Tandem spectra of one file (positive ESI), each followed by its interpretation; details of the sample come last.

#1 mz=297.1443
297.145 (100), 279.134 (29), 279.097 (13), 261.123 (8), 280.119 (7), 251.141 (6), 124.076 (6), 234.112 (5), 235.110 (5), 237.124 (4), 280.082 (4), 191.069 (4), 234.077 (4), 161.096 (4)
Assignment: Ion formula C14H21N2O5+; adduct and structure open. Retention time: 2.4 min.
Peaks:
  297.145: C14H21N2O5+ precursor
  280.119: C14H18NO5+
  279.134: C14H19N2O4+
  261.123: C14H17N2O3+
  237.124: C12H17N2O3+
  234.112: C13H16NO3+
  234.077: C12H12NO4+
  161.096: C11H13O+
  124.076: C7H10NO+

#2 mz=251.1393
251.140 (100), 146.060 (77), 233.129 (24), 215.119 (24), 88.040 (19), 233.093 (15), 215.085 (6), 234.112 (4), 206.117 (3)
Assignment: Ion formula C13H19N2O3+; adduct and structure open. Retention time: 2.4 min.
Peaks:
  251.140: C13H19N2O3+ precursor
  233.129: C13H17N2O2+
  215.119: C13H15N2O+
  206.117: C12H16NO2+
  146.060: C9H8NO+
  88.040: C3H6NO2+

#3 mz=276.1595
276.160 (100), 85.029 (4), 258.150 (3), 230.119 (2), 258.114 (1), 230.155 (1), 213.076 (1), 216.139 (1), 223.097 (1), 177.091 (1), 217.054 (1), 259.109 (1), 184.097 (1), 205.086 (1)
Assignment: Ion formula C16H22NO3+; adduct and structure open. Retention time: 2.5 min.
Possible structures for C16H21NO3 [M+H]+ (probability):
  Annotine, CC12CC34C5CCCN3CC=CC4(O)C1CC5OC2=O: 22%
  something else: 78%
Peaks:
  276.160: C16H22NO3+ precursor
  230.155: C15H20NO+
  230.119: C14H16NO2+
  216.139: C14H18NO+
  205.086: C12H13O3+
  184.097: C9H14NO3+
  177.091: C11H13O2+
  85.029: C4H5O2+

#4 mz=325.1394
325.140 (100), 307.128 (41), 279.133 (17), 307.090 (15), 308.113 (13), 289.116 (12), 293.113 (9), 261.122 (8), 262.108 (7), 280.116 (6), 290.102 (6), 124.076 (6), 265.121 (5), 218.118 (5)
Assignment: Ion formula C15H21N2O6+; adduct and structure open. Retention time: 2.5 min.
Peaks:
  325.140: C15H21N2O6+ precursor
  308.113: C15H18NO6+
  307.128: C15H19N2O5+
  293.113: C14H17N2O5+
  290.102: C15H16NO5+
  279.133: C14H19N2O4+
  262.108: C14H16NO4+
  218.118: C13H16NO2+
  124.076: C7H10NO+

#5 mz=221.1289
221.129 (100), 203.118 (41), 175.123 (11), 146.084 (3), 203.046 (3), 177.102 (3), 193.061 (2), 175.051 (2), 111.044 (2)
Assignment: Ion formula C12H17N2O2+; adduct and structure open. Retention time: 2.6 min.
Peaks:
  221.129: C12H17N2O2+ precursor
  203.118: C12H15N2O+
  177.102: C10H13N2O+
  175.123: C11H15N2+
  111.044: C6H7O2+

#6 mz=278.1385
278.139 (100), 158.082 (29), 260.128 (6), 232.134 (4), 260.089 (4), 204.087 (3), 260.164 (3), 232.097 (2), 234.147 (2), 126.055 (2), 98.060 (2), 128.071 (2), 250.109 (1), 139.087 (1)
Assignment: Ion formula C15H20NO4+; adduct and structure open. Retention time: 2.6 min.
Peaks:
  278.139: C15H20NO4+ precursor
  260.128: C15H18NO3+
  232.134: C14H18NO2+
  232.097: C13H14NO3+
  158.082: C7H12NO3+
  128.071: C6H10NO2+
  126.055: C6H8NO2+
  98.060: C5H8NO+

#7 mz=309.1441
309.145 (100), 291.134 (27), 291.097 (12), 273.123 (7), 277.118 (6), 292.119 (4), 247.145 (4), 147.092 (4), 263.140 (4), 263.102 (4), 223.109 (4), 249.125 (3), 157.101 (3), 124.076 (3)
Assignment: Ion formula C15H21N2O5+; adduct and structure open. Retention time: 2.6 min.
Peaks:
  309.145: C15H21N2O5+ precursor
  292.119: C15H18NO5+
  291.134: C15H19N2O4+
  277.118: C14H17N2O4+
  263.140: C14H19N2O3+
  263.102: C13H15N2O4+
  247.145: C14H19N2O2+
  223.109: C11H15N2O3+
  157.101: C12H13+
  147.092: C9H11N2+
  124.076: C7H10NO+

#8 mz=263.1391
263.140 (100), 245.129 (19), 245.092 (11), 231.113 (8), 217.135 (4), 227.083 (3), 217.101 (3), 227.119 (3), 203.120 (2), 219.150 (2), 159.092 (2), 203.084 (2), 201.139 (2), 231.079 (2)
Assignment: Ion formula C14H19N2O3+; adduct and structure open. Retention time: 2.7 min.
Peaks:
  263.140: C14H19N2O3+ precursor
  245.129: C14H17N2O2+
  231.113: C13H15N2O2+
  227.119: C14H15N2O+
  219.150: C13H19N2O+
  201.139: C13H17N2+
  159.092: C10H11N2+

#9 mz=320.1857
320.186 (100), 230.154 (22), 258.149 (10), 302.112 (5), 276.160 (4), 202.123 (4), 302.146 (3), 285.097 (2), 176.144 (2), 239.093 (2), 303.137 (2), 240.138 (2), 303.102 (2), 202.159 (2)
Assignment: Ion formula C18H26NO4+; adduct and structure open. Retention time: 2.8 min.
Peaks:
  320.186: C18H26NO4+ precursor
  276.160: C16H22NO3+
  258.149: C16H20NO2+
  240.138: C16H18NO+
  230.154: C15H20NO+
  202.159: C14H20N+
  202.123: C13H16NO+
  176.144: C12H18N+

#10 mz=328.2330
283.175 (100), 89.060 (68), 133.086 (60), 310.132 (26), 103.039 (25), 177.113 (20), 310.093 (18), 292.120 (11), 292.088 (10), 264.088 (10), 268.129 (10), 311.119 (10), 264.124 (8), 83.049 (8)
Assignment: Likely formula C14H30O7 ([M+NH4]+, ion C14H34NO7+). Likely class: Organooxygen compounds. Retention time: 2.8 min.
Peaks:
  283.175: C12H27O7+
  177.113: C8H17O4+
  133.086: C6H13O3+
  103.039: C4H7O3+
  89.060: C4H9O2+
  83.049: C5H7O+

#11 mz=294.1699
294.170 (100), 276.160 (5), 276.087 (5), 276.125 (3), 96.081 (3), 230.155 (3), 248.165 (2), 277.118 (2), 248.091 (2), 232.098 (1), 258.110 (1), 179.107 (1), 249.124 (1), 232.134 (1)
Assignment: Ion formula C16H24NO4+; adduct and structure open. Retention time: 2.8 min.
Peaks:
  294.170: C16H24NO4+ precursor
  276.160: C16H22NO3+
  248.165: C15H22NO2+
  232.134: C14H18NO2+
  232.098: C13H14NO3+
  230.155: C15H20NO+
  179.107: C11H15O2+
  96.081: C6H10N+

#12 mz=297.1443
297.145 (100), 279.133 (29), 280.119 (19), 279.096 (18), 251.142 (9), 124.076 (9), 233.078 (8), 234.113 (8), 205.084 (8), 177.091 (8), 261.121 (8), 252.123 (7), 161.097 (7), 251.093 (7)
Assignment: Ion formula C14H21N2O5+; adduct and structure open. Retention time: 2.9 min.
Peaks:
  297.145: C14H21N2O5+ precursor
  280.119: C14H18NO5+
  279.133: C14H19N2O4+
  252.123: C13H18NO4+
  234.113: C13H16NO3+
  177.091: C11H13O2+
  161.097: C11H13O+
  124.076: C7H10NO+

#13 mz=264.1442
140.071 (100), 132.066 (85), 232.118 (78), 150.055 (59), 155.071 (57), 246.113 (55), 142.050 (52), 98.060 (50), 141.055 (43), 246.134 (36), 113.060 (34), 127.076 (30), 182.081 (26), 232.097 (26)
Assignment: Likely formula C11H21NO6 ([M+H]+, ion C11H22NO6+). Retention time: 2.9 min.
Peaks:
  246.134: C11H20NO5+
  232.118: C10H18NO5+
  182.081: C9H12NO3+
  155.071: C8H11O3+
  150.055: C8H8NO2+
  142.050: C6H8NO3+
  141.055: C7H9O3+
  140.071: C7H10NO2+
  132.066: C5H10NO3+
  127.076: C7H11O2+
  113.060: C6H9O2+
  98.060: C5H8NO+

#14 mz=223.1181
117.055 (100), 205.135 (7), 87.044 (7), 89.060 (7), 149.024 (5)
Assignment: Likely formula C9H18O6 ([M+H]+, ion C9H19O6+). Likely class: Carboxylic acids and derivatives. Retention time: 2.9 min.
Possible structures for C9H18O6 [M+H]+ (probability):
  methyl 2-[2-[2-(2-hydroxyethoxy)ethoxy]ethoxy]acetate, COC(=O)COCCOCCOCCO: 22%
  2-[2-(2-hydroxyethoxy)ethoxy]ethyl 2-methoxyacetate, COCC(=O)OCCOCCOCCO: 12%
  something else: 66%
Peaks:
  117.055: C5H9O3+
  89.060: C4H9O2+
  87.044: C4H7O2+

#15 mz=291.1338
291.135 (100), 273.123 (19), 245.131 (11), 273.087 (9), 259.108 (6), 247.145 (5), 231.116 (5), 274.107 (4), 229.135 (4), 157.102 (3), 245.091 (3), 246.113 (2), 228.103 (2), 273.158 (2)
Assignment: Ion formula C15H19N2O4+; adduct and structure open. Retention time: 3.0 min.
Peaks:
  291.135: C15H19N2O4+ precursor
  274.107: C15H16NO4+
  273.123: C15H17N2O3+
  259.108: C14H15N2O3+
  247.145: C14H19N2O2+
  246.113: C14H16NO3+
  228.103: C14H14NO2+
  157.102: C12H13+

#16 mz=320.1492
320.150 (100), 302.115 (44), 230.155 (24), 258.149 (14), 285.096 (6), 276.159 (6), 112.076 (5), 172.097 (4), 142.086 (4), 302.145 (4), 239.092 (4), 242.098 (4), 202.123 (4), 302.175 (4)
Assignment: Best ion formula, uncertain: C17H22NO5+. Retention time: 3.0 min.
Peaks:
  320.150: C17H22NO5+ precursor
  302.115: C17H18O5+•
  276.159: C16H22NO3+
  258.149: C16H20NO2+
  239.092: C12H15O5+
  230.155: C15H20NO+
  202.123: C13H16NO+
  172.097: C8H14NO3+
  142.086: C7H12NO2+
  112.076: C6H10NO+

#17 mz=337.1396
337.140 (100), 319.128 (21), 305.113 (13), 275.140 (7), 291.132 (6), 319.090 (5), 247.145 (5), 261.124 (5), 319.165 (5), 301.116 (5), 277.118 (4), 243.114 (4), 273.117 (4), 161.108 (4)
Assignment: Ion formula C16H21N2O6+; adduct and structure open. Retention time: 3.0 min.
Peaks:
  337.140: C16H21N2O6+ precursor
  319.128: C16H19N2O5+
  305.113: C15H17N2O5+
  277.118: C14H17N2O4+
  275.140: C15H19N2O3+
  261.124: C14H17N2O3+
  247.145: C14H19N2O2+
  243.114: C14H15N2O2+
  161.108: C10H13N2+

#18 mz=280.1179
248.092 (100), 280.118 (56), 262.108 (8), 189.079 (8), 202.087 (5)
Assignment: Ion formula C14H18NO5+; adduct and structure open. Retention time: 3.1 min.
Peaks:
  280.118: C14H18NO5+ precursor
  262.108: C14H16NO4+
  248.092: C13H14NO4+
  202.087: C12H12NO2+

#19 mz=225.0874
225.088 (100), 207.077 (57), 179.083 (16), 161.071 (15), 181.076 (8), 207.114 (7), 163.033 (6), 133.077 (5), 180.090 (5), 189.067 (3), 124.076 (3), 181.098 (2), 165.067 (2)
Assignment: Likely formula C10H12N2O4 ([M+H]+, ion C10H13N2O4+). Retention time: 3.1 min.
Peaks:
  225.088: C10H13N2O4+ precursor
  207.077: C10H11N2O3+
  189.067: C10H9N2O2+
  181.098: C9H13N2O2+
  179.083: C9H11N2O2+
  161.071: C9H9N2O+
  133.077: C8H9N2+
  124.076: C7H10NO+

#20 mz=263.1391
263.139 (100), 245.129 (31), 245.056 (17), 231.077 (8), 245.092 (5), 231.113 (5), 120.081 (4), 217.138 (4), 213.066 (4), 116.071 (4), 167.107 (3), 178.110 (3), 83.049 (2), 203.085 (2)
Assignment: Ion formula C14H19N2O3+; adduct and structure open. Retention time: 3.1 min.
Peaks:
  263.139: C14H19N2O3+ precursor
  245.129: C14H17N2O2+
  231.113: C13H15N2O2+
  167.107: C10H15O2+
  120.081: C8H10N+
  116.071: C5H10NO2+
  83.049: C5H7O+

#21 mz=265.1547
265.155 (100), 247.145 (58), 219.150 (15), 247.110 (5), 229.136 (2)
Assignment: Ion formula C14H21N2O3+; adduct and structure open. Retention time: 3.2 min.
Peaks:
  265.155: C14H21N2O3+ precursor
  247.145: C14H19N2O2+
  219.150: C13H19N2O+

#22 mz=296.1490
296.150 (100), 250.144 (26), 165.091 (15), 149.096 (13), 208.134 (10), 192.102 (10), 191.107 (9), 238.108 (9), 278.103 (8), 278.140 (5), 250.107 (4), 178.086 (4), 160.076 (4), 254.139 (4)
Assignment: Likely formula C15H21NO5 ([M+H]+, ion C15H22NO5+). Retention time: 3.2 min.
Peaks:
  296.150: C15H22NO5+ precursor
  278.140: C15H20NO4+
  254.139: C13H20NO4+
  250.144: C14H20NO3+
  250.107: C13H16NO4+
  238.108: C12H16NO4+
  208.134: C12H18NO2+
  192.102: C11H14NO2+
  191.107: C12H15O2+
  178.086: C10H12NO2+
  165.091: C10H13O2+
  160.076: C10H10NO+
  149.096: C10H13O+

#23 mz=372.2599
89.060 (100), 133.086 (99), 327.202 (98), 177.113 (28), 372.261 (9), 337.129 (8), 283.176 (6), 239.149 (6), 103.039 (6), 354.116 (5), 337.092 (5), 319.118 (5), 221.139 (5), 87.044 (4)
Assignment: Likely formula C16H34O8 ([M+NH4]+, ion C16H38NO8+). Likely class: Organooxygen compounds. Retention time: 3.3 min.
Possible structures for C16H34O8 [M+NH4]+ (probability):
  CCOCCOCCOCCOCCOCCOCCOCCO: 20%
  something else: 80%
Peaks:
  372.261: C16H38NO8+ precursor
  327.202: C14H31O8+
  283.176: C12H27O7+
  239.149: C10H23O6+
  177.113: C8H17O4+
  133.086: C6H13O3+
  103.039: C4H7O3+
  89.060: C4H9O2+
  87.044: C4H7O2+

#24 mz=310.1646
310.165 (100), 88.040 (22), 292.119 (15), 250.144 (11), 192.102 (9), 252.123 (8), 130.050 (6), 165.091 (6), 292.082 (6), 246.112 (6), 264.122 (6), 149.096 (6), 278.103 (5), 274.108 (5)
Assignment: Ion formula C16H24NO5+; adduct and structure open. Retention time: 3.4 min.
Peaks:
  310.165: C16H24NO5+ precursor
  252.123: C13H18NO4+
  250.144: C14H20NO3+
  246.112: C14H16NO3+
  192.102: C11H14NO2+
  165.091: C10H13O2+
  149.096: C10H13O+
  130.050: C5H8NO3+
  88.040: C3H6NO2+

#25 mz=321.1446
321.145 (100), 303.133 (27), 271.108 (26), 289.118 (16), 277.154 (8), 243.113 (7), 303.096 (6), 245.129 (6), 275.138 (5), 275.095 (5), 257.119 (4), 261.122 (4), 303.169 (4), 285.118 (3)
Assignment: Ion formula C16H21N2O5+; adduct and structure open. Retention time: 3.5 min.
Peaks:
  321.145: C16H21N2O5+ precursor
  303.133: C16H19N2O4+
  289.118: C15H17N2O4+
  277.154: C15H21N2O3+
  271.108: C15H15N2O3+
  245.129: C14H17N2O2+
  243.113: C14H15N2O2+

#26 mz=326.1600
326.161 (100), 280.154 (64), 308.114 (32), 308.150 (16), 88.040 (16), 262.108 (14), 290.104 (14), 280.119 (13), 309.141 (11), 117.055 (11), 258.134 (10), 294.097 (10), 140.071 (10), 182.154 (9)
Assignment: Likely formula C16H23NO6 ([M+H]+, ion C16H24NO6+). Retention time: 3.5 min.
Peaks:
  326.161: C16H24NO6+ precursor
  308.150: C16H22NO5+
  280.154: C15H22NO4+
  280.119: C14H18NO5+
  262.108: C14H16NO4+
  258.134: C12H20NO5+
  182.154: C11H20NO+
  140.071: C7H10NO2+
  117.055: C5H9O3+
  88.040: C3H6NO2+

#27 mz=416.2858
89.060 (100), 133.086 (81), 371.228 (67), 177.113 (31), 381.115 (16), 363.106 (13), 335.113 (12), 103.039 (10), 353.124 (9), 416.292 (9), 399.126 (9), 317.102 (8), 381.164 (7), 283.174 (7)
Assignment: Likely formula C18H38O9 ([M+NH4]+, ion C18H42NO9+). Likely class: Organooxygen compounds. Retention time: 3.6 min.
Peaks:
  371.228: C16H35O9+
  283.174: C12H27O7+
  177.113: C8H17O4+
  133.086: C6H13O3+
  103.039: C4H7O3+
  89.060: C4H9O2+

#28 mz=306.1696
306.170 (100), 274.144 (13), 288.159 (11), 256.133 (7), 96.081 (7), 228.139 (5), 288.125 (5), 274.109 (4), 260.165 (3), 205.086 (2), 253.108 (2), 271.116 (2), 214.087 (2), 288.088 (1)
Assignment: Likely formula C17H23NO4 ([M+H]+, ion C17H24NO4+). Retention time: 3.6 min.
Peaks:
  306.170: C17H24NO4+ precursor
  288.159: C17H22NO3+
  274.144: C16H20NO3+
  260.165: C16H22NO2+
  256.133: C16H18NO2+
  228.139: C15H18NO+
  205.086: C12H13O3+
  96.081: C6H10N+

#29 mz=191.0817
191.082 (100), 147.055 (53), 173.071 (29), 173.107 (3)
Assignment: Likely formula C10H10N2O2 ([M+H]+, ion C10H11N2O2+). Retention time: 3.7 min.
Possible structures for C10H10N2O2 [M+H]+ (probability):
  3-(2-Hydroxyethyl)quinazolin-4(3H)-one, O=c1c2ccccc2ncn1CCO: 10%
  2-[(1S)-1-hydroxyethyl]-1H-quinazolin-4-one, CC(O)c1nc(O)c2ccccc2n1: 5%
  something else: 85%
Peaks:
  191.082: C10H11N2O2+ precursor
  173.071: C10H9N2O+
  147.055: C8H7N2O+

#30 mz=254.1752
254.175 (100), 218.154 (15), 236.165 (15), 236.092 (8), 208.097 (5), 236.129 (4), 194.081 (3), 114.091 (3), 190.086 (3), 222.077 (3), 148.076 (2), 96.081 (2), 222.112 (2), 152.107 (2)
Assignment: Ion formula C14H24NO3+; adduct and structure open. Retention time: 3.7 min.
Peaks:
  254.175: C14H24NO3+ precursor
  236.165: C14H22NO2+
  218.154: C14H20NO+
  152.107: C9H14NO+
  114.091: C6H12NO+
  96.081: C6H10N+

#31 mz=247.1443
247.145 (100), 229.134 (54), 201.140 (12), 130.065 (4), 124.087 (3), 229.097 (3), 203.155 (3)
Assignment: Ion formula C14H19N2O2+; adduct and structure open. Retention time: 3.7 min.
Peaks:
  247.145: C14H19N2O2+ precursor
  229.134: C14H17N2O+
  203.155: C13H19N2+
  201.140: C13H17N2+
  130.065: C9H8N+

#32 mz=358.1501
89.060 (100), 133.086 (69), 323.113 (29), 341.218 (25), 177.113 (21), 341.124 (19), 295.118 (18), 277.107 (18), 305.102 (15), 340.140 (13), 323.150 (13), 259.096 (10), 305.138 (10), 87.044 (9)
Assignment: Ion formula C16H24NO8+; adduct and structure open. Retention time: 3.8 min.
Peaks:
  341.124: C16H21O8+
  340.140: C16H22NO7+
  323.113: C16H19O7+
  305.102: C16H17O6+
  295.118: C15H19O6+
  277.107: C15H17O5+
  259.096: C15H15O4+
  177.113: C8H17O4+
  133.086: C6H13O3+
  89.060: C4H9O2+
  87.044: C4H7O2+

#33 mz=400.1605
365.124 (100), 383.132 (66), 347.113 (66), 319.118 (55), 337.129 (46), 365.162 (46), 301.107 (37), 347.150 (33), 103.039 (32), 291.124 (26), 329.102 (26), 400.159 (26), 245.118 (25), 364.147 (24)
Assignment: Ion formula C18H26NO9+; adduct and structure open. Retention time: 3.8 min.
Peaks:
  400.159: C18H26NO9+ precursor
  365.124: C18H21O8+
  347.113: C18H19O7+
  337.129: C17H21O7+
  329.102: C18H17O6+
  319.118: C17H19O6+
  301.107: C17H17O5+
  291.124: C16H19O5+
  245.118: C15H17O3+
  103.039: C4H7O3+

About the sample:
Source given for the study: environmental samples
Mass spectrometer: Q-Exactive
Preparation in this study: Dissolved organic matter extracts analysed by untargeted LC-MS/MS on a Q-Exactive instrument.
Method: Q-Exactive LC-MS/MS
Material: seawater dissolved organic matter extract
Dataset: DOM Scripps Pier - 02162016
Keywords: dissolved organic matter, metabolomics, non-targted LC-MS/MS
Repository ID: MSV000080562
